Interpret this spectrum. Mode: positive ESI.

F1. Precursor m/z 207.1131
164.1074 ... 100% (C10H14NO+ (HNCO lost))
114.0916 ... 59% (C6H12NO+ (C5H3NO lost))
149.0708 ... 53% (C8H9N2O+ (C3H6O lost))
192.1020 ... 47%
70.0656 ... 37% (C4H8N+)
110.0606 ... 35% (C6H8NO+ (C5H7NO lost))
98.0599 ... 35% (C5H8NO+)
72.0811 ... 33% (C4H10N+)
177.1026 ... 33% (C10H13N2O+ (CH2O lost))
84.0809 ... 32% (C5H10N+)
150.0915 ... 31% (C9H12NO+ (C2H3NO lost))
181.1340 ... 29%
97.0650 ... 28% (C6H9O+)
191.1187 ... 28%
112.0759 ... 22% (C6H10NO+ (C5H5NO lost))
149.0963 ... 21% (C10H13O+ (CH2N2O lost))
190.0870 ... 20% (C11H12NO2+ (NH3 lost))
107.0853 ... 19% (C8H11+)
178.0866 ... 18% (C10H12NO2+ (CH3N lost))
113.0789 ... 18%
124.0758 ... 18% (C7H10NO+ (C4H5NO lost))
162.0906 ... 17%
Annotation: Ion C11H15N2O2+, likely [M+H]+ of C11H14N2O2; structure open. RT 2.9 min.

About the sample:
Sample origin: Homo sapiens
MS platform: Q Exactive
Preparation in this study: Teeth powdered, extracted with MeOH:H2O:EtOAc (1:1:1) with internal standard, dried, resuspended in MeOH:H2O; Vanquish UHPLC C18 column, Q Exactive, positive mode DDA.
Run details: treatment: hydrogen peroxide bleaching; method: C18 LC-MS/MS positive mode DDA, Q Exactive; material: tooth crown (enamel and dentin)
Study: phase 3 300 human teeth samples
Keywords: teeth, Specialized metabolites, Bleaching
